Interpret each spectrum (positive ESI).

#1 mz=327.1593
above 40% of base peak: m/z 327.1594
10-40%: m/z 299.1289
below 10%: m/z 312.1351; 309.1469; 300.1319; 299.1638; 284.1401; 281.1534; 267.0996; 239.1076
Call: C20H23O4+; most likely C20H22O4 as [M+H]+. No structure assigned. Estimated probability 0.91. RT 399 s.
Peaks: 327.1594 C20H23O4+ (precursor); 312.1351 C19H20O4+•; 299.1638 C19H23O3+ (CO lost); 299.1289 C18H19O4+ (C2H4 lost); 281.1534 C19H21O2+ (CH2O2 lost); 239.1076 C16H15O2+ (C4H8O2 lost)
Candidates for C20H22O4 [M+H]+, with the chance of each: 0.11 Uncinatone, CC1=C(C)C2=CC(=O)c3c(O)c4c(c(O)c3C2(C)CC1)OC(C)C4; 0.89 not listed

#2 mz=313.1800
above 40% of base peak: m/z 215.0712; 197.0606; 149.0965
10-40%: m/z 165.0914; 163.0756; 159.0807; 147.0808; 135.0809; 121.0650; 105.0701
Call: The ion is C20H25O3+. Estimated probability 0.99. RT 402 s.
Peaks: 215.0712 C13H11O3+ (C7H14 lost); 197.0606 C13H9O2+; 165.0914 C10H13O2+; 163.0756 C10H11O2+; 159.0807 C11H11O+; 149.0965 C10H13O+; 147.0808 C10H11O+; 135.0809 C9H11O+; 121.0650 C8H9O+; 105.0701 C8H9+

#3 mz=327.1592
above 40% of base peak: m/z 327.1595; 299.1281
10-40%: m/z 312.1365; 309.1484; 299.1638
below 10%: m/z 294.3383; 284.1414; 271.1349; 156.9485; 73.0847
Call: The ion is C20H23O4+. Estimated probability 1.00. RT 404 s.
Peaks: 327.1595 C20H23O4+ (precursor); 312.1365 C19H20O4+•; 309.1484 C20H21O3+ (H2O lost); 299.1638 C19H23O3+ (CO lost); 299.1281 C18H19O4+ (C2H4 lost); 284.1414 C18H20O3+•

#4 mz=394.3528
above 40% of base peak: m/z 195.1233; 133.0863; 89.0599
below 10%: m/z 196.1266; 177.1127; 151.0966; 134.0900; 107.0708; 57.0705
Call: C21H48NO5+; most likely C21H44O5 as [M+NH4]+. No structure assigned. Class: Organooxygen compounds. Estimated probability 0.98. RT 405 s.
Peaks: 195.1233 C8H19O5+; 151.0966 C6H15O4+; 107.0708 C4H11O3+
Candidates for C21H44O5 [M+NH4]+, with the chance of each: 0.13 2-[2-[2-(2-tridecoxyethoxy)ethoxy]ethoxy]ethanol, CCCCCCCCCCCCCOCCOCCOCCOCCO; 0.06 2-[2-[2-(2-tridecan-7-yloxyethoxy)ethoxy]ethoxy]ethanol, CCCCCCC(CCCCCC)OCCOCCOCCOCCO; 0.04 CCCCCCCCCCCC(C)OCCOCCOCCOCCO (in silico); 0.77 not listed

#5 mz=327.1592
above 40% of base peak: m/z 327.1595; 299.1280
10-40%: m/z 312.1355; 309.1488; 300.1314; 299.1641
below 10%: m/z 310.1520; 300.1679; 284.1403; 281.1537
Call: C20H23O4+; most likely C20H22O4 as [M+H]+. No structure assigned. Estimated probability 0.96. RT 406 s.
Peaks: 327.1595 C20H23O4+ (precursor); 312.1355 C19H20O4+•; 309.1488 C20H21O3+ (H2O lost); 299.1641 C19H23O3+ (CO lost); 299.1280 C18H19O4+ (C2H4 lost); 284.1403 C18H20O3+•; 281.1537 C19H21O2+ (CH2O2 lost)

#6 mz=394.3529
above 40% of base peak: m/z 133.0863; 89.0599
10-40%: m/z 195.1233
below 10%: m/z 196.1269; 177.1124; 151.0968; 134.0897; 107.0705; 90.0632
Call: C21H48NO5+; most likely C21H44O5 as [M+NH4]+. No structure assigned. Estimated probability 0.98. RT 407 s.
Peaks: 195.1233 C8H19O5+; 151.0968 C6H15O4+; 107.0705 C4H11O3+
Candidates for C21H44O5 [M+NH4]+, with the chance of each: 0.13 2-[2-[2-(2-tridecoxyethoxy)ethoxy]ethoxy]ethanol, CCCCCCCCCCCCCOCCOCCOCCOCCO; 0.06 2-[2-[2-(2-tridecan-7-yloxyethoxy)ethoxy]ethoxy]ethanol, CCCCCCC(CCCCCC)OCCOCCOCCOCCO; 0.04 CCCCCCCCCCCC(C)OCCOCCOCCOCCO (in silico); 0.77 not listed

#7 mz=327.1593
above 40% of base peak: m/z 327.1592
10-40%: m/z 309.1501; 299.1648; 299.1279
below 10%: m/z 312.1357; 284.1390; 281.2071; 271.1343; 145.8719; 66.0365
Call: The ion is C20H23O4+. Estimated probability 1.00. RT 409 s.
Peaks: 327.1592 C20H23O4+ (precursor); 312.1357 C19H20O4+•; 309.1501 C20H21O3+ (H2O lost); 299.1648 C19H23O3+ (CO lost); 299.1279 C18H19O4+ (C2H4 lost); 271.1343 C17H19O3+ (C3H4O lost)

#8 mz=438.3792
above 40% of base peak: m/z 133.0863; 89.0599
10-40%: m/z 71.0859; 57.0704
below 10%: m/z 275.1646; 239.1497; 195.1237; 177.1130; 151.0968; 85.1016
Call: C23H52NO6+; most likely C23H48O6 as [M+NH4]+. No structure assigned. Estimated probability 0.96. RT 411 s.
Peaks: 239.1497 C10H23O6+; 151.0968 C6H15O4+; 85.1016 C6H13+; 71.0859 C5H11+; 57.0704 C4H9+
Candidates for C23H48O6 [M+NH4]+, with the chance of each: 0.30 2-[2-[2-[2-(2-tridecoxyethoxy)ethoxy]ethoxy]ethoxy]ethanol, CCCCCCCCCCCCCOCCOCCOCCOCCOCCO; 0.70 not listed

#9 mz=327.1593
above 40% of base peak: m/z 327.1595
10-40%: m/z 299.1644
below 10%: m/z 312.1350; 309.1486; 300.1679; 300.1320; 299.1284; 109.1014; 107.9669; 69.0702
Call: The ion is C20H23O4+. Estimated probability 1.00. RT 414 s.
Peaks: 327.1595 C20H23O4+ (precursor); 312.1350 C19H20O4+•; 309.1486 C20H21O3+ (H2O lost); 299.1644 C19H23O3+ (CO lost); 299.1284 C18H19O4+ (C2H4 lost); 109.1014 C8H13+; 69.0702 C5H9+

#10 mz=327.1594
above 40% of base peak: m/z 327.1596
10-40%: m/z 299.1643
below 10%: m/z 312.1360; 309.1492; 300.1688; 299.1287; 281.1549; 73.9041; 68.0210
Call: The ion is C20H23O4+. Estimated probability 1.00. RT 415 s.
Peaks: 327.1596 C20H23O4+ (precursor); 312.1360 C19H20O4+•; 309.1492 C20H21O3+ (H2O lost); 299.1643 C19H23O3+ (CO lost); 299.1287 C18H19O4+ (C2H4 lost); 281.1549 C19H21O2+ (CH2O2 lost)

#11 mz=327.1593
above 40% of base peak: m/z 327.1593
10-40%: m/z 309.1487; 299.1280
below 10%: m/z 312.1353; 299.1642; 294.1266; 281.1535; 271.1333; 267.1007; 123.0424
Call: The ion is C20H23O4+. Estimated probability 1.00. RT 422 s.
Peaks: 327.1593 C20H23O4+ (precursor); 312.1353 C19H20O4+•; 309.1487 C20H21O3+ (H2O lost); 299.1642 C19H23O3+ (CO lost); 299.1280 C18H19O4+ (C2H4 lost); 294.1266 C19H18O3+•; 281.1535 C19H21O2+ (CH2O2 lost); 271.1333 C17H19O3+ (C3H4O lost)

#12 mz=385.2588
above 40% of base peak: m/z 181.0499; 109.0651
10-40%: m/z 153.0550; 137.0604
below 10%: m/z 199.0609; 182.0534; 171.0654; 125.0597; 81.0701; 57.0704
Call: C21H37O6+; most likely C21H36O6 as [M+H]+. No structure assigned. Estimated probability 0.97. RT 423 s.
Peaks: 181.0499 C9H9O4+; 153.0550 C8H9O3+; 137.0604 C8H9O2+; 109.0651 C7H9O+; 81.0701 C6H9+
Candidates for C21H36O6 [M+H]+, with the chance of each: 0.22 tributyl cyclohexane-1,2,3-tricarboxylate, CCCCOC(=O)C1CCCC(C(=O)OCCCC)C1C(=O)OCCCC; 0.15 tributyl cyclohexane-1,2,4-tricarboxylate, CCCCOC(=O)C1CCC(C(=O)OCCCC)C(C(=O)OCCCC)C1; 0.09 tris(2-methylpropyl) cyclohexane-1,2,3-tricarboxylate, CC(C)COC(=O)C1CCCC(C(=O)OCC(C)C)C1C(=O)OCC(C)C; 0.06 tributyl cyclohexane-1,3,5-tricarboxylate, CCCCOC(=O)C1CC(C(=O)OCCCC)CC(C(=O)OCCCC)C1; 0.06 tris(2-methylpropyl) cyclohexane-1,2,4-tricarboxylate, CC(C)COC(=O)C1CCC(C(=O)OCC(C)C)C(C(=O)OCC(C)C)C1; 0.42 not listed

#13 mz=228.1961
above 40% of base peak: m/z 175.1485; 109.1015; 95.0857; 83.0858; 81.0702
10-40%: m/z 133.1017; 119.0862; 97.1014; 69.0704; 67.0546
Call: The ion is C13H26NO2+. Class: Fatty Acyls. Estimated probability 1.00. RT 442 s.
Peaks: 175.1485 C13H19+ (2 H2O + NH3 lost); 133.1017 C10H13+ (C3H13NO2 lost); 119.0862 C9H11+; 109.1015 C8H13+; 97.1014 C7H13+; 95.0857 C7H11+; 83.0858 C6H11+; 81.0702 C6H9+; 69.0704 C5H9+; 67.0546 C5H7+

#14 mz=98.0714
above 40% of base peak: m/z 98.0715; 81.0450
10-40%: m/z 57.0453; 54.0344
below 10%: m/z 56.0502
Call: The ion is C4H8N3+. Estimated probability 1.00. RT 453 s.
Peaks: 98.0715 C4H8N3+ (precursor); 81.0450 C4H5N2+ (NH3 lost); 57.0453 C2H5N2+ (C2H3N lost); 54.0344 C3H4N+ (CH4N2 lost)

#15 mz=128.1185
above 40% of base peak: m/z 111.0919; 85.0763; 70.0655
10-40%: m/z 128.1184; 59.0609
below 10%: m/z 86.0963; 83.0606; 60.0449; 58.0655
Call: The ion is C6H14N3+. Estimated probability 1.00. RT 456 s.
Peaks: 128.1184 C6H14N3+ (precursor); 111.0919 C6H11N2+ (NH3 lost); 85.0763 C4H9N2+ (C2H5N lost); 70.0655 C4H8N+ (C2H6N2 lost); 59.0609 C2H7N2+ (C4H7N lost)
Candidates for C6H13N3 [M+H]+, with the chance of each: 0.10 2-(2-methyl-4,5-dihydroimidazol-1-yl)ethanamine, CC1=NCCN1CCN; 0.90 not listed

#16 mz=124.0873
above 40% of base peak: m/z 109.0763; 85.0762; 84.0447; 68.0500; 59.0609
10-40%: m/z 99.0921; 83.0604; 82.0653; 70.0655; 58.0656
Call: The ion is C6H10N3+. Estimated probability 0.94. RT 458 s.
Peaks: 85.0762 C4H9N2+ (C2HN lost); 83.0604 C4H7N2+ (C2H3N lost); 82.0653 C5H8N+ (CH2N2 lost); 70.0655 C4H8N+ (C2H2N2 lost); 68.0500 C4H6N+ (C2H4N2 lost); 59.0609 C2H7N2+ (C4H3N lost); 58.0656 C3H8N+ (C3H2N2 lost)

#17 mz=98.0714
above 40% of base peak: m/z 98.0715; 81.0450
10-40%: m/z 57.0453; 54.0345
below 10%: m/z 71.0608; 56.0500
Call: The ion is C4H8N3+. Estimated probability 1.00. RT 458 s.
Peaks: 98.0715 C4H8N3+ (precursor); 81.0450 C4H5N2+ (NH3 lost); 57.0453 C2H5N2+ (C2H3N lost); 54.0345 C3H4N+ (CH4N2 lost)

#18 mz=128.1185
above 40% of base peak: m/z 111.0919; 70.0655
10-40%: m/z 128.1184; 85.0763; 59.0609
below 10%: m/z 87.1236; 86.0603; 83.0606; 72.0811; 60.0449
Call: The ion is C6H14N3+. Estimated probability 1.00. RT 461 s.
Peaks: 128.1184 C6H14N3+ (precursor); 111.0919 C6H11N2+ (NH3 lost); 85.0763 C4H9N2+ (C2H5N lost); 83.0606 C4H7N2+ (C2H7N lost); 72.0811 C4H10N+ (C2H4N2 lost); 70.0655 C4H8N+ (C2H6N2 lost); 59.0609 C2H7N2+ (C4H7N lost)
Candidates for C6H13N3 [M+H]+, with the chance of each: 0.10 2-(2-methyl-4,5-dihydroimidazol-1-yl)ethanamine, CC1=NCCN1CCN; 0.90 not listed

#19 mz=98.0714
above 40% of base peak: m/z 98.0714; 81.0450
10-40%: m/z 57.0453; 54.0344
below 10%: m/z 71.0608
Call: The ion is C4H8N3+. Estimated probability 1.00. RT 463 s.
Peaks: 98.0714 C4H8N3+ (precursor); 81.0450 C4H5N2+ (NH3 lost); 71.0608 C3H7N2+ (HCN lost); 57.0453 C2H5N2+ (C2H3N lost); 54.0344 C3H4N+ (CH4N2 lost)

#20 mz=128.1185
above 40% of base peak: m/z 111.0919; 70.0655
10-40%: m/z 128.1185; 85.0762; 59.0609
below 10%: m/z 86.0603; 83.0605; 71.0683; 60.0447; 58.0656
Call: The ion is C6H14N3+. Estimated probability 1.00. RT 468 s.
Peaks: 128.1185 C6H14N3+ (precursor); 111.0919 C6H11N2+ (NH3 lost); 85.0762 C4H9N2+ (C2H5N lost); 83.0605 C4H7N2+ (C2H7N lost); 70.0655 C4H8N+ (C2H6N2 lost); 59.0609 C2H7N2+ (C4H7N lost)
Candidates for C6H13N3 [M+H]+, with the chance of each: 0.10 2-(2-methyl-4,5-dihydroimidazol-1-yl)ethanamine, CC1=NCCN1CCN; 0.90 not listed

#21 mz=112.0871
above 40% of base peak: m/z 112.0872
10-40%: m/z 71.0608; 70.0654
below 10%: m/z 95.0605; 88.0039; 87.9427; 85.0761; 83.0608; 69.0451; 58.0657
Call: The ion is C5H10N3+. Estimated probability 1.00. RT 468 s.
Peaks: 112.0872 C5H10N3+ (precursor); 95.0605 C5H7N2+ (NH3 lost); 85.0761 C4H9N2+ (HCN lost); 83.0608 C4H7N2+ (CH3N lost); 71.0608 C3H7N2+ (C2H3N lost); 70.0654 C4H8N+ (CH2N2 lost); 69.0451 C3H5N2+ (C2H5N lost); 58.0657 C3H8N+ (C2H2N2 lost)

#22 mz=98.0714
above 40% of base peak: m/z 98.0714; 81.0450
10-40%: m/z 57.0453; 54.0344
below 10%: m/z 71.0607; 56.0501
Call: The ion is C4H8N3+. Estimated probability 1.00. RT 469 s.
Peaks: 98.0714 C4H8N3+ (precursor); 81.0450 C4H5N2+ (NH3 lost); 57.0453 C2H5N2+ (C2H3N lost); 54.0344 C3H4N+ (CH4N2 lost)

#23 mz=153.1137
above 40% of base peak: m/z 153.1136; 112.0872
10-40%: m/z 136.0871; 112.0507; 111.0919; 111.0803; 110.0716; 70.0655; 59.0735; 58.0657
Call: The ion is C7H13N4+. Estimated probability 1.00. RT 470 s.
Peaks: 153.1136 C7H13N4+ (precursor); 136.0871 C7H10N3+ (NH3 lost); 112.0872 C5H10N3+ (C2H3N lost); 111.0919 C6H11N2+ (CH2N2 lost); 110.0716 C5H8N3+ (C2H5N lost); 70.0655 C4H8N+ (C3H5N3 lost); 58.0657 C3H8N+ (C4H5N3 lost)

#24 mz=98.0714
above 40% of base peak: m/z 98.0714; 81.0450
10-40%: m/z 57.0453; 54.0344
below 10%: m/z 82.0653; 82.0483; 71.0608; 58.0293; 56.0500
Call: The ion is C4H8N3+. Estimated probability 1.00. RT 470 s.
Peaks: 98.0714 C4H8N3+ (precursor); 81.0450 C4H5N2+ (NH3 lost); 71.0608 C3H7N2+ (HCN lost); 57.0453 C2H5N2+ (C2H3N lost); 56.0500 C3H6N+ (CH2N2 lost); 54.0344 C3H4N+ (CH4N2 lost)

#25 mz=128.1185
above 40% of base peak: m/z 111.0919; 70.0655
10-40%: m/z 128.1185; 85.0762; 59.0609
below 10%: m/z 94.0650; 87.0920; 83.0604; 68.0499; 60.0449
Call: The ion is C6H14N3+. Estimated probability 1.00. RT 474 s.
Peaks: 128.1185 C6H14N3+ (precursor); 111.0919 C6H11N2+ (NH3 lost); 85.0762 C4H9N2+ (C2H5N lost); 83.0604 C4H7N2+ (C2H7N lost); 70.0655 C4H8N+ (C2H6N2 lost); 59.0609 C2H7N2+ (C4H7N lost)
Candidates for C6H13N3 [M+H]+, with the chance of each: 0.10 2-(2-methyl-4,5-dihydroimidazol-1-yl)ethanamine, CC1=NCCN1CCN; 0.90 not listed

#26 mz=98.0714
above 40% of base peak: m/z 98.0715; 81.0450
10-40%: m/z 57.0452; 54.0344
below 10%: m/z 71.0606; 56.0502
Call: The ion is C4H8N3+. Estimated probability 1.00. RT 474 s.
Peaks: 98.0715 C4H8N3+ (precursor); 81.0450 C4H5N2+ (NH3 lost); 71.0606 C3H7N2+ (HCN lost); 57.0452 C2H5N2+ (C2H3N lost); 54.0344 C3H4N+ (CH4N2 lost)

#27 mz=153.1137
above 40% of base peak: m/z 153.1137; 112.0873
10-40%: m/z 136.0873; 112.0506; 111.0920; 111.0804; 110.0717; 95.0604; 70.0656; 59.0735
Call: The ion is C7H13N4+. Estimated probability 1.00. RT 476 s.
Peaks: 153.1137 C7H13N4+ (precursor); 136.0873 C7H10N3+ (NH3 lost); 112.0873 C5H10N3+ (C2H3N lost); 111.0920 C6H11N2+ (CH2N2 lost); 110.0717 C5H8N3+ (C2H5N lost); 95.0604 C5H7N2+ (C2H6N2 lost); 70.0656 C4H8N+ (C3H5N3 lost)

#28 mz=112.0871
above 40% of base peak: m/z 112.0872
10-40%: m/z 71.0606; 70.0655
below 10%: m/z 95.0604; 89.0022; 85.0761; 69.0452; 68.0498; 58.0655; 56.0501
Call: The ion is C5H10N3+. Estimated probability 1.00. RT 476 s.
Peaks: 112.0872 C5H10N3+ (precursor); 95.0604 C5H7N2+ (NH3 lost); 85.0761 C4H9N2+ (HCN lost); 71.0606 C3H7N2+ (C2H3N lost); 70.0655 C4H8N+ (CH2N2 lost); 69.0452 C3H5N2+ (C2H5N lost); 68.0498 C4H6N+ (CH4N2 lost); 58.0655 C3H8N+ (C2H2N2 lost); 56.0501 C3H6N+ (C2H4N2 lost)

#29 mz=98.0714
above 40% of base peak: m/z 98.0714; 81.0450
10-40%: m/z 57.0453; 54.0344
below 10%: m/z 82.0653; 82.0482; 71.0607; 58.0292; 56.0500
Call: The ion is C4H8N3+. Estimated probability 1.00. RT 477 s.
Peaks: 98.0714 C4H8N3+ (precursor); 81.0450 C4H5N2+ (NH3 lost); 71.0607 C3H7N2+ (HCN lost); 57.0453 C2H5N2+ (C2H3N lost); 56.0500 C3H6N+ (CH2N2 lost); 54.0344 C3H4N+ (CH4N2 lost)

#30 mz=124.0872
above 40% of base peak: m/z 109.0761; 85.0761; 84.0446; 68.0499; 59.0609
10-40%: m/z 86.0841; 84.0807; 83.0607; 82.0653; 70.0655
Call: The ion is C6H10N3+. Estimated probability 0.94. RT 479 s.
Peaks: 85.0761 C4H9N2+ (C2HN lost); 84.0807 C5H10N+ (CN2 lost); 83.0607 C4H7N2+ (C2H3N lost); 82.0653 C5H8N+ (CH2N2 lost); 70.0655 C4H8N+ (C2H2N2 lost); 68.0499 C4H6N+ (C2H4N2 lost); 59.0609 C2H7N2+ (C4H3N lost)

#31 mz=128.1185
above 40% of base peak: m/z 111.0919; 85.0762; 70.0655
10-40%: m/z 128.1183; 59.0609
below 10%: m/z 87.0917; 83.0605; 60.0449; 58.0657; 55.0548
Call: The ion is C6H14N3+. Estimated probability 1.00. RT 480 s.
Peaks: 128.1183 C6H14N3+ (precursor); 111.0919 C6H11N2+ (NH3 lost); 85.0762 C4H9N2+ (C2H5N lost); 83.0605 C4H7N2+ (C2H7N lost); 70.0655 C4H8N+ (C2H6N2 lost); 59.0609 C2H7N2+ (C4H7N lost)
Candidates for C6H13N3 [M+H]+, with the chance of each: 0.10 2-(2-methyl-4,5-dihydroimidazol-1-yl)ethanamine, CC1=NCCN1CCN; 0.90 not listed

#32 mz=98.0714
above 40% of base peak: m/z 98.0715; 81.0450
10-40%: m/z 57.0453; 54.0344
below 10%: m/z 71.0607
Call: The ion is C4H8N3+. Estimated probability 1.00. RT 480 s.
Peaks: 98.0715 C4H8N3+ (precursor); 81.0450 C4H5N2+ (NH3 lost); 57.0453 C2H5N2+ (C2H3N lost); 54.0344 C3H4N+ (CH4N2 lost)

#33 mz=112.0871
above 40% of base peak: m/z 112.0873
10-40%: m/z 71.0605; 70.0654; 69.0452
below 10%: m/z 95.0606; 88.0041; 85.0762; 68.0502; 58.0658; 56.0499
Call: The ion is C5H10N3+. Estimated probability 1.00. RT 482 s.
Peaks: 112.0873 C5H10N3+ (precursor); 95.0606 C5H7N2+ (NH3 lost); 85.0762 C4H9N2+ (HCN lost); 71.0605 C3H7N2+ (C2H3N lost); 70.0654 C4H8N+ (CH2N2 lost); 69.0452 C3H5N2+ (C2H5N lost); 68.0502 C4H6N+ (CH4N2 lost); 58.0658 C3H8N+ (C2H2N2 lost); 56.0499 C3H6N+ (C2H4N2 lost)

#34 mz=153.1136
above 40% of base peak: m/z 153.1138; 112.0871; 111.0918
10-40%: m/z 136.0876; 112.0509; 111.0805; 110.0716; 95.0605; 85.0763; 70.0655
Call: The ion is C7H13N4+. Estimated probability 1.00. RT 482 s.
Peaks: 153.1138 C7H13N4+ (precursor); 136.0876 C7H10N3+ (NH3 lost); 112.0871 C5H10N3+ (C2H3N lost); 111.0918 C6H11N2+ (CH2N2 lost); 110.0716 C5H8N3+ (C2H5N lost); 95.0605 C5H7N2+ (C2H6N2 lost); 85.0763 C4H9N2+ (C3H4N2 lost); 70.0655 C4H8N+ (C3H5N3 lost)

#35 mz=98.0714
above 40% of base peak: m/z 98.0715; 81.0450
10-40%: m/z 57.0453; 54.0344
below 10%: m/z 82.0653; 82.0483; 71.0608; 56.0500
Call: The ion is C4H8N3+. Estimated probability 1.00. RT 482 s.
Peaks: 98.0715 C4H8N3+ (precursor); 81.0450 C4H5N2+ (NH3 lost); 71.0608 C3H7N2+ (HCN lost); 57.0453 C2H5N2+ (C2H3N lost); 54.0344 C3H4N+ (CH4N2 lost)

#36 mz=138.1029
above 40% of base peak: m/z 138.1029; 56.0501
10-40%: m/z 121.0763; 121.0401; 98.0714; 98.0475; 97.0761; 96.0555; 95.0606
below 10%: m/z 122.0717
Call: The ion is C7H12N3+. Estimated probability 0.99. RT 483 s.
Peaks: 138.1029 C7H12N3+ (precursor); 122.0717 C6H8N3+ (CH4 lost); 121.0763 C7H9N2+ (NH3 lost); 98.0714 C4H8N3+ (C3H4 lost); 97.0761 C5H9N2+ (C2H3N lost); 96.0555 C4H6N3+ (C3H6 lost); 95.0606 C5H7N2+ (C2H5N lost); 56.0501 C3H6N+ (C4H6N2 lost)

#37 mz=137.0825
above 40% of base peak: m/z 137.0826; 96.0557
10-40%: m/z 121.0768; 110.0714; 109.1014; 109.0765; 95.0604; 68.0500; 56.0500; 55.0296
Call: The ion is C6H9N4+. Estimated probability 0.99. RT 484 s.
Peaks: 137.0826 C6H9N4+ (precursor); 110.0714 C5H8N3+ (HCN lost); 96.0557 C4H6N3+ (C2H3N lost); 95.0604 C5H7N2+ (CH2N2 lost); 68.0500 C4H6N+ (C2H3N3 lost); 56.0500 C3H6N+ (C3H3N3 lost); 55.0296 C2H3N2+ (C4H6N2 lost)

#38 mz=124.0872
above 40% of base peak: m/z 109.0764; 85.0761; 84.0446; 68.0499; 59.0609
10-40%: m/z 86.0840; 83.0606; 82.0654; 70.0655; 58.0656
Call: The ion is C6H10N3+. Estimated probability 0.94. RT 484 s.
Peaks: 85.0761 C4H9N2+ (C2HN lost); 83.0606 C4H7N2+ (C2H3N lost); 82.0654 C5H8N+ (CH2N2 lost); 70.0655 C4H8N+ (C2H2N2 lost); 68.0499 C4H6N+ (C2H4N2 lost); 59.0609 C2H7N2+ (C4H3N lost); 58.0656 C3H8N+ (C3H2N2 lost)

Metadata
Organism: Homo sapiens
Instrument: Q Exactive
Method: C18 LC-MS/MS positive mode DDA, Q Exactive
Treatment: peroxymonosulfate bleaching
Material: tooth crown (enamel and dentin)
Project: phase 3 300 human teeth samples
Keywords: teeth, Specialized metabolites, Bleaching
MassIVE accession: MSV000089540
